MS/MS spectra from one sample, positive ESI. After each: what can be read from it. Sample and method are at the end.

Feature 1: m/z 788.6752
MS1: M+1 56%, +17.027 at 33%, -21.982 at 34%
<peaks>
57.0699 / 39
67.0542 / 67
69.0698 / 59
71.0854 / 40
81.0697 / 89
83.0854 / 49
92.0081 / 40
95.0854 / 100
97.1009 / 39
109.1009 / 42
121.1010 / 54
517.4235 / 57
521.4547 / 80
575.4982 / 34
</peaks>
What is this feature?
C49H90NO6+; most likely C49H86O6 as [M+NH4]+. No structure assigned. Likely class: Glycerolipids. RT = 1403 s Collision energy 30.
Fragment ions: 57.0699: C4H9+ | 67.0542: C5H7+ | 69.0698: C5H9+ | 71.0854: C5H11+ | 81.0697: C6H9+ | 83.0854: C6H11+ | 95.0854: C7H11+ | 97.1009: C7H13+ | 109.1009: C8H13+ | 121.1010: C9H13+ | 517.4235: C33H57O4+ | 521.4547: C33H61O4+

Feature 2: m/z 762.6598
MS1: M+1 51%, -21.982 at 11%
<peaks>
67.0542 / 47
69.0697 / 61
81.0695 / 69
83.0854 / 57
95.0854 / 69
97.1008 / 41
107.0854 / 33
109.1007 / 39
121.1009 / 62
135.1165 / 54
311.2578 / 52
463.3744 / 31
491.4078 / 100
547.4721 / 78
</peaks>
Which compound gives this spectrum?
Level 3: TG 44:3 | C47H84O6 | [M+NH4]+. RT = 1387 s Collision energy 30.
Fragment ions: 67.0542: C5H7+ | 69.0697: C5H9+ | 81.0695: C6H9+ | 83.0854: C6H11+ | 95.0854: C7H11+ | 97.1008: C7H13+ | 107.0854: C8H11+ | 109.1007: C8H13+ | 121.1009: C9H13+ | 135.1165: C10H15+ | 311.2578: C19H35O3+ | 491.4078: C31H55O4+ | 547.4721: C35H63O4+

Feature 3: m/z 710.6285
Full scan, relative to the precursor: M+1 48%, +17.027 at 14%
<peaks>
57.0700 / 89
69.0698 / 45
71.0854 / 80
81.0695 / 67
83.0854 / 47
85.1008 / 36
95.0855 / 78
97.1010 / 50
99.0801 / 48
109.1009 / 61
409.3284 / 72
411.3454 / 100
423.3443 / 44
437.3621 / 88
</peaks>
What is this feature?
Ion formula C43H84NO6+; adduct and structure open. Likely class: Glycerolipids. RT = 1392 s Collision energy 30.
Fragment ions: 57.0700: C4H9+ | 69.0698: C5H9+ | 71.0854: C5H11+ | 81.0695: C6H9+ | 83.0854: C6H11+ | 85.1008: C6H13+ | 95.0855: C7H11+ | 97.1010: C7H13+ | 99.0801: C6H11O+ | 109.1009: C8H13+ | 411.3454: C25H47O4+ | 423.3443: C26H47O4+ | 437.3621: C27H49O4+

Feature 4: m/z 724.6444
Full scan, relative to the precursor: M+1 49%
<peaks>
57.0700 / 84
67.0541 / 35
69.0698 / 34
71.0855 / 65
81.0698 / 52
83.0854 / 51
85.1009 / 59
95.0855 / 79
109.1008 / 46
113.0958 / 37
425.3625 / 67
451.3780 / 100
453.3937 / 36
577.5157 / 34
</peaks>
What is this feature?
triacylglycerol; TG 41:1; C44H82O6; [M+NH4]+. RT = 1402 s Collision energy 30.
Fragment ions: 57.0700: C4H9+ | 67.0541: C5H7+ | 69.0698: C5H9+ | 71.0855: C5H11+ | 81.0698: C6H9+ | 83.0854: C6H11+ | 85.1009: C6H13+ | 95.0855: C7H11+ | 109.1008: C8H13+ | 113.0958: C7H13O+ | 425.3625: C26H49O4+ | 451.3780: C28H51O4+ | 453.3937: C28H53O4+ | 577.5157: C37H69O4+

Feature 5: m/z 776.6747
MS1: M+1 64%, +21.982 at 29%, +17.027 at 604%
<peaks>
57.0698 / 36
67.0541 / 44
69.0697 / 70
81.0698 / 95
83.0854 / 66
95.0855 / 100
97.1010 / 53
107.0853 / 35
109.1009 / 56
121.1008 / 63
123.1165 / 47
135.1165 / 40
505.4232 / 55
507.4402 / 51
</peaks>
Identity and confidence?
Level 3: TG 45:3 | C48H86O6 | [M+NH4]+. RT = 1410 s Collision energy 30.
Fragment ions: 57.0698: C4H9+ | 67.0541: C5H7+ | 69.0697: C5H9+ | 81.0698: C6H9+ | 83.0854: C6H11+ | 95.0855: C7H11+ | 97.1010: C7H13+ | 107.0853: C8H11+ | 109.1009: C8H13+ | 121.1008: C9H13+ | 123.1165: C9H15+ | 135.1165: C10H15+ | 505.4232: C32H57O4+ | 507.4402: C32H59O4+

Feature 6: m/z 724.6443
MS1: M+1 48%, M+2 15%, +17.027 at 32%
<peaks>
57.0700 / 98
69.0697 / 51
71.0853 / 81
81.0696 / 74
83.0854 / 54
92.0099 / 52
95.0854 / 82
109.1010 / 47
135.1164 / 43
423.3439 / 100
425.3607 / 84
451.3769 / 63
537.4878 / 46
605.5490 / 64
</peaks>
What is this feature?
Lipid: TG 41:1 (C44H82O6, [M+NH4]+). Only the total of carbons and double bonds is known. RT = 1410 s Collision energy 30.
Fragment ions: 57.0700: C4H9+ | 69.0697: C5H9+ | 71.0853: C5H11+ | 81.0696: C6H9+ | 83.0854: C6H11+ | 95.0854: C7H11+ | 109.1010: C8H13+ | 135.1164: C10H15+ | 425.3607: C26H49O4+ | 451.3769: C28H51O4+ | 537.4878: C34H65O4+ | 605.5490: C39H73O4+

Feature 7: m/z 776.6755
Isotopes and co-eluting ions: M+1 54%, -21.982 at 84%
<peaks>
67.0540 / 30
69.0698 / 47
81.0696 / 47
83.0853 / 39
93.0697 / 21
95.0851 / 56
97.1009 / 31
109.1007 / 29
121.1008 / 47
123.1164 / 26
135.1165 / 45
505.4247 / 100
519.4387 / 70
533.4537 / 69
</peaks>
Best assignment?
[M+NH4]+ of TG 45:3, C48H86O6 (rule-based lipid annotation). RT = 1389 s Collision energy 30.
Fragment ions: 67.0540: C5H7+ | 69.0698: C5H9+ | 81.0696: C6H9+ | 83.0853: C6H11+ | 93.0697: C7H9+ | 95.0851: C7H11+ | 97.1009: C7H13+ | 109.1007: C8H13+ | 121.1008: C9H13+ | 123.1164: C9H15+ | 135.1165: C10H15+ | 505.4247: C32H57O4+ | 519.4387: C33H59O4+ | 533.4537: C34H61O4+

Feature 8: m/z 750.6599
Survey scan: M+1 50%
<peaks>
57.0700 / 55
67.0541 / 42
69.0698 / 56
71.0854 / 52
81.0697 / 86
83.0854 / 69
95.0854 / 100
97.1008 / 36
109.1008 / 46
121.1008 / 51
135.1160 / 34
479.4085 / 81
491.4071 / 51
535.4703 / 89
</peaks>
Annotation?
Ion formula C46H88NO6+; adduct and structure open. Likely class: Glycerolipids. RT = 1400 s Collision energy 30.
Fragment ions: 57.0700: C4H9+ | 67.0541: C5H7+ | 69.0698: C5H9+ | 71.0854: C5H11+ | 81.0697: C6H9+ | 83.0854: C6H11+ | 95.0854: C7H11+ | 97.1008: C7H13+ | 109.1008: C8H13+ | 121.1008: C9H13+ | 135.1160: C10H15+ | 479.4085: C30H55O4+ | 491.4071: C31H55O4+ | 535.4703: C34H63O4+

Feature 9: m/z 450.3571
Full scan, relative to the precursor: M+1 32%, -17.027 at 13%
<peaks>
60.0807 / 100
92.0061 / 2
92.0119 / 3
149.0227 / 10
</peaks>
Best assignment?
Ion formula C27H48NO4+; adduct and structure open. RT = 1391 s Collision energy 30.
Fragment ions: 60.0807: C3H10N+ | 149.0227: C8H5O3+

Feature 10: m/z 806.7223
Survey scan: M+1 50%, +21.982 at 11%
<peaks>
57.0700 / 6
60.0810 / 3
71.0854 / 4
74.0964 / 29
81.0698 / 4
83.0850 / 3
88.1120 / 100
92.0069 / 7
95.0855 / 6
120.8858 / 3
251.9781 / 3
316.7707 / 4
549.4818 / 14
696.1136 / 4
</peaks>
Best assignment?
Ion formula C50H96NO6+; adduct and structure open. Likely class: Glycerolipids. RT = 1388 s Collision energy 30.
Fragment ions: 57.0700: C4H9+ | 95.0855: C7H11+

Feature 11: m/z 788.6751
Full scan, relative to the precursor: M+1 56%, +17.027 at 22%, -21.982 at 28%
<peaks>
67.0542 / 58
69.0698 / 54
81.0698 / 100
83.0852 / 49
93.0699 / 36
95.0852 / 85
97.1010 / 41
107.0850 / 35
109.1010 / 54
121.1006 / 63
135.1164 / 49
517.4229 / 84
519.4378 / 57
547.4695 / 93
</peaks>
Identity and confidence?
[M+NH4]+ of TG 46:4, C49H86O6 (rule-based lipid annotation). RT = 1396 s Collision energy 30.
Fragment ions: 67.0542: C5H7+ | 69.0698: C5H9+ | 81.0698: C6H9+ | 83.0852: C6H11+ | 93.0699: C7H9+ | 95.0852: C7H11+ | 97.1010: C7H13+ | 107.0850: C8H11+ | 109.1010: C8H13+ | 121.1006: C9H13+ | 135.1164: C10H15+ | 517.4229: C33H57O4+ | 519.4378: C33H59O4+ | 547.4695: C35H63O4+

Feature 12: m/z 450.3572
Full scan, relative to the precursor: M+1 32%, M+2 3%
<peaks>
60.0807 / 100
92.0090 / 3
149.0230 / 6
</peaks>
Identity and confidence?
Ion formula C27H48NO4+; adduct and structure open. RT = 1398 s Collision energy 30.
Fragment ions: 60.0807: C3H10N+ | 149.0230: C8H5O3+

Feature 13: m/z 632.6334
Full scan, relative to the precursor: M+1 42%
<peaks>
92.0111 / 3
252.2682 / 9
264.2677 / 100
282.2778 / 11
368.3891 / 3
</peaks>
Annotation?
Cer 18:1;O2/24:0, C42H83NO3, [M+H-H2O]+; ceramide by its class-specific fragments. RT = 1389 s Collision energy 30.
Fragment ions: 252.2682: C17H34N+ | 264.2677: C18H34N+ | 282.2778: C18H36NO+

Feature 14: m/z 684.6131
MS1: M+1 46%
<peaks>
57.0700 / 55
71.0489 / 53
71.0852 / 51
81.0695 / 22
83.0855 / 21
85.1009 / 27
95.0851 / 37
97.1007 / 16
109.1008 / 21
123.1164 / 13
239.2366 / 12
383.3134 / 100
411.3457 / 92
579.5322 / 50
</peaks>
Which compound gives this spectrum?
[M+NH4]+ of TG 38:0, C41H78O6 (rule-based lipid annotation). RT = 1396 s Collision energy 30.
Fragment ions: 57.0700: C4H9+ | 71.0489: C4H7O+ | 71.0852: C5H11+ | 81.0695: C6H9+ | 83.0855: C6H11+ | 85.1009: C6H13+ | 95.0851: C7H11+ | 97.1007: C7H13+ | 109.1008: C8H13+ | 123.1164: C9H15+ | 239.2366: C16H31O+ | 383.3134: C23H43O4+ | 411.3457: C25H47O4+ | 579.5322: C37H71O4+

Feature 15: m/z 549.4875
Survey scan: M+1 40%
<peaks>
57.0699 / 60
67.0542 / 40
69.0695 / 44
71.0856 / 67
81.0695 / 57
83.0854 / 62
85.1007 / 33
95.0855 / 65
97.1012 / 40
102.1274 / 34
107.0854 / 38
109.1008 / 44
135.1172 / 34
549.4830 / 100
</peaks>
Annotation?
Ion formula C35H65O4+; adduct and structure open. Likely class: Glycerolipids. RT = 1405 s Collision energy 30.
Fragment ions: 57.0699: C4H9+ | 67.0542: C5H7+ | 69.0695: C5H9+ | 71.0856: C5H11+ | 81.0695: C6H9+ | 83.0854: C6H11+ | 85.1007: C6H13+ | 95.0855: C7H11+ | 97.1012: C7H13+ | 107.0854: C8H11+ | 109.1008: C8H13+ | 135.1172: C10H15+ | 549.4830: C35H65O4+ (precursor)

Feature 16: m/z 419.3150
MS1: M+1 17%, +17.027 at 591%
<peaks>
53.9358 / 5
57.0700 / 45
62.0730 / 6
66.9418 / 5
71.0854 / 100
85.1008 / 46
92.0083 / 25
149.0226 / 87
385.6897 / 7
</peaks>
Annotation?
Ion formula C26H43O4+; adduct and structure open. Likely class: Benzene and substituted derivatives. RT = 1387 s Collision energy 30.
Fragment ions: 57.0700: C4H9+ | 71.0854: C5H11+ | 85.1008: C6H13+ | 149.0226: C8H5O3+

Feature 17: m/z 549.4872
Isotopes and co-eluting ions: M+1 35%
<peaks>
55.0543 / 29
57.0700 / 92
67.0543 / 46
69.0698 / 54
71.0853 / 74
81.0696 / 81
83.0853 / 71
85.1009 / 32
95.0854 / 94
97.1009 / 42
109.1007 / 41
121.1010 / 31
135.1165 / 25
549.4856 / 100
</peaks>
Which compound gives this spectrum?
Ion formula C35H65O4+; adduct and structure open. Likely class: Glycerolipids. RT = 1398 s Collision energy 30.
Fragment ions: 55.0543: C4H7+ | 57.0700: C4H9+ | 67.0543: C5H7+ | 69.0698: C5H9+ | 71.0853: C5H11+ | 81.0696: C6H9+ | 83.0853: C6H11+ | 85.1009: C6H13+ | 95.0854: C7H11+ | 97.1009: C7H13+ | 109.1007: C8H13+ | 121.1010: C9H13+ | 135.1165: C10H15+ | 549.4856: C35H65O4+ (precursor)

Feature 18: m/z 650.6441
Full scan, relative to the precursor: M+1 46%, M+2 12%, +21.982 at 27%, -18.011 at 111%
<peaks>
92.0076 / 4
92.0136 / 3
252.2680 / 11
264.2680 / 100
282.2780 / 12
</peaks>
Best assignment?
Fragments are those of a ceramide. Mass fits Cer 18:1;O2/24:0, C42H83NO3, as [M+H]+. RT = 1390 s Collision energy 30.
Fragment ions: 252.2680: C17H34N+ | 264.2680: C18H34N+ | 282.2780: C18H36NO+

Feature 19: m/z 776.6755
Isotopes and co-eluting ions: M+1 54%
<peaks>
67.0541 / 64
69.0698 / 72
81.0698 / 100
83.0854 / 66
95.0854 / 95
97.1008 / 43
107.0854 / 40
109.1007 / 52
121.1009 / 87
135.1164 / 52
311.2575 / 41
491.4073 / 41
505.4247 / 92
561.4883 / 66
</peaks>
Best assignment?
[M+NH4]+ of TG 45:3, C48H86O6 (rule-based lipid annotation). RT = 1402 s Collision energy 30.
Fragment ions: 67.0541: C5H7+ | 69.0698: C5H9+ | 81.0698: C6H9+ | 83.0854: C6H11+ | 95.0854: C7H11+ | 97.1008: C7H13+ | 107.0854: C8H11+ | 109.1007: C8H13+ | 121.1009: C9H13+ | 135.1164: C10H15+ | 311.2575: C19H35O3+ | 491.4073: C31H55O4+ | 505.4247: C32H57O4+

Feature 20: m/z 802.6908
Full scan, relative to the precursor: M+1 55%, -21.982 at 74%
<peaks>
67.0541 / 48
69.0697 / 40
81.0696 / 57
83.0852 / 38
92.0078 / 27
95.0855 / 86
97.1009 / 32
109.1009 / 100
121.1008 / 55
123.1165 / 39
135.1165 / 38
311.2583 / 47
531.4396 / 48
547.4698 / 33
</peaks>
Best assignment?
Ion formula C50H92NO6+; adduct and structure open. Likely class: Glycerolipids. RT = 1397 s Collision energy 30.
Fragment ions: 67.0541: C5H7+ | 69.0697: C5H9+ | 81.0696: C6H9+ | 83.0852: C6H11+ | 95.0855: C7H11+ | 97.1009: C7H13+ | 109.1009: C8H13+ | 121.1008: C9H13+ | 123.1165: C9H15+ | 135.1165: C10H15+ | 311.2583: C19H35O3+ | 531.4396: C34H59O4+ | 547.4698: C35H63O4+

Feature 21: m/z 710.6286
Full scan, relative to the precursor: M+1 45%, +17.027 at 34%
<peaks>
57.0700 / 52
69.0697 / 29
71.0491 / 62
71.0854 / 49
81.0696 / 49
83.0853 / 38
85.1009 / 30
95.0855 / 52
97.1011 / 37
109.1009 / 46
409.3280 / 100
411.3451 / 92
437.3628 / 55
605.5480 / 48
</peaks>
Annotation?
[M+NH4]+ of TG 40:1, C43H80O6 (rule-based lipid annotation). Only the total of carbons and double bonds is known. RT = 1399 s Collision energy 30.
Fragment ions: 57.0700: C4H9+ | 69.0697: C5H9+ | 71.0491: C4H7O+ | 71.0854: C5H11+ | 81.0696: C6H9+ | 83.0853: C6H11+ | 85.1009: C6H13+ | 95.0855: C7H11+ | 97.1011: C7H13+ | 109.1009: C8H13+ | 411.3451: C25H47O4+ | 437.3628: C27H49O4+ | 605.5480: C39H73O4+

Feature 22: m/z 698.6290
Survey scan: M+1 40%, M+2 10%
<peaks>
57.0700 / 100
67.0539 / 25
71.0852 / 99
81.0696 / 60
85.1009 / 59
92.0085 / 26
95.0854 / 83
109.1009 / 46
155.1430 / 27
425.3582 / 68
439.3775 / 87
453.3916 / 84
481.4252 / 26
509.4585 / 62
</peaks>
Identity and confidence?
[M+NH4]+ of TG 39:0, C42H80O6 (rule-based lipid annotation). RT = 1394 s Collision energy 30.
Fragment ions: 57.0700: C4H9+ | 67.0539: C5H7+ | 71.0852: C5H11+ | 81.0696: C6H9+ | 85.1009: C6H13+ | 95.0854: C7H11+ | 109.1009: C8H13+ | 155.1430: C10H19O+ | 439.3775: C27H51O4+ | 453.3916: C28H53O4+ | 481.4252: C30H57O4+

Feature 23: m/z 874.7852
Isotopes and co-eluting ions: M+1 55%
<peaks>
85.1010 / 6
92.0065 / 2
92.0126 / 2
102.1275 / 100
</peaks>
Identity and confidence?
Ion formula C55H104NO6+; adduct and structure open. Likely class: Glycerolipids. RT = 1407 s Collision energy 30.
Fragment ions: 85.1010: C6H13+

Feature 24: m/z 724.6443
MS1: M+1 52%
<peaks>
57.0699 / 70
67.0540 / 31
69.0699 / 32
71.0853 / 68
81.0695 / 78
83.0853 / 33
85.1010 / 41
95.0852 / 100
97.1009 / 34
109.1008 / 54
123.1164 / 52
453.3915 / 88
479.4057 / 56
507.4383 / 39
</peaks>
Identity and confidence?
[M+NH4]+ of TG 41:1, C44H82O6 (rule-based lipid annotation). RT = 1389 s Collision energy 30.
Fragment ions: 57.0699: C4H9+ | 67.0540: C5H7+ | 69.0699: C5H9+ | 71.0853: C5H11+ | 81.0695: C6H9+ | 83.0853: C6H11+ | 85.1010: C6H13+ | 95.0852: C7H11+ | 97.1009: C7H13+ | 109.1008: C8H13+ | 123.1164: C9H15+ | 453.3915: C28H53O4+ | 507.4383: C32H59O4+

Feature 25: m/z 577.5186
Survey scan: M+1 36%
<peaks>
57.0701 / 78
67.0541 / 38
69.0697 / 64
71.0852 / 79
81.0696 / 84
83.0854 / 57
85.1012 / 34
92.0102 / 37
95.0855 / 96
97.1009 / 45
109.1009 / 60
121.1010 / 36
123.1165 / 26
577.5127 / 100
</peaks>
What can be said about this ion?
No annotation. RT = 1400 s Collision energy 30.

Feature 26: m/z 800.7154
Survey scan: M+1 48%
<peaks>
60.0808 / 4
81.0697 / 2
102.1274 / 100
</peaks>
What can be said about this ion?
Unassigned. RT = 1390 s Collision energy 30.

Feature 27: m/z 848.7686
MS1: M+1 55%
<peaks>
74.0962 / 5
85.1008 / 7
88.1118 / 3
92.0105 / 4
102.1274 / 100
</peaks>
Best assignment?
Ion formula C53H102NO6+; adduct and structure open. Likely class: Glycerolipids. RT = 1406 s Collision energy 30.
Fragment ions: 85.1008: C6H13+

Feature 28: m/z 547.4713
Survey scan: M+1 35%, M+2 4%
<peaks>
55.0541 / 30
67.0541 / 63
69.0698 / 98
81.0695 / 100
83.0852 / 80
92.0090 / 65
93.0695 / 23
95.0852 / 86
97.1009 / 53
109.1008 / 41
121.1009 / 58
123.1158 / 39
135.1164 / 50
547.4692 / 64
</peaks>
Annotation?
Ion formula C35H63O4+; adduct and structure open. Likely class: Glycerolipids. RT = 1406 s Collision energy 30.
Fragment ions: 55.0541: C4H7+ | 67.0541: C5H7+ | 69.0698: C5H9+ | 81.0695: C6H9+ | 83.0852: C6H11+ | 93.0695: C7H9+ | 95.0852: C7H11+ | 97.1009: C7H13+ | 109.1008: C8H13+ | 121.1009: C9H13+ | 123.1158: C9H15+ | 135.1164: C10H15+ | 547.4692: C35H63O4+ (precursor)

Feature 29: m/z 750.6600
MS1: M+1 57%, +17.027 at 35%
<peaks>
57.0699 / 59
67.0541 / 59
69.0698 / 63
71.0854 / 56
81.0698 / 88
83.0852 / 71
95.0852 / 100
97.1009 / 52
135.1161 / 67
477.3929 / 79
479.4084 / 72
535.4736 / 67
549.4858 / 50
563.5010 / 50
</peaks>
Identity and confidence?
Ion formula C46H88NO6+; adduct and structure open. Likely class: Glycerolipids. RT = 1407 s Collision energy 30.
Fragment ions: 57.0699: C4H9+ | 67.0541: C5H7+ | 69.0698: C5H9+ | 71.0854: C5H11+ | 81.0698: C6H9+ | 83.0852: C6H11+ | 95.0852: C7H11+ | 97.1009: C7H13+ | 135.1161: C10H15+ | 477.3929: C30H53O4+ | 479.4084: C30H55O4+ | 549.4858: C35H65O4+ | 563.5010: C36H67O4+

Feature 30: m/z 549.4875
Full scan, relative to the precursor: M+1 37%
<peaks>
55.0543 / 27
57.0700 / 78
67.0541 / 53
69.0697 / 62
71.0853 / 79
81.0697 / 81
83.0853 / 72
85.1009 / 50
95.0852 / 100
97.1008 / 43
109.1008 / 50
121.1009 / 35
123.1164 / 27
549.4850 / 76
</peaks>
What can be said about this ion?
Ion formula C35H65O4+; adduct and structure open. Likely class: Glycerolipids. RT = 1391 s Collision energy 30.
Fragment ions: 55.0543: C4H7+ | 57.0700: C4H9+ | 67.0541: C5H7+ | 69.0697: C5H9+ | 71.0853: C5H11+ | 81.0697: C6H9+ | 83.0853: C6H11+ | 85.1009: C6H13+ | 95.0852: C7H11+ | 97.1008: C7H13+ | 109.1008: C8H13+ | 121.1009: C9H13+ | 123.1164: C9H15+ | 549.4850: C35H65O4+ (precursor)

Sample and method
Organism or sample type: Mus musculus
Mass spectrometer: Thermo Q Exactive Orbitrap
Run details: treatment: even-chain fatty acid mix (FA 16:0, FA 16:1(9Z)); material: differentiated adipocytes (cultured cells); time: 96 h; genotype: wild type; strain: 3T3-L1; dose: 100 uM
Data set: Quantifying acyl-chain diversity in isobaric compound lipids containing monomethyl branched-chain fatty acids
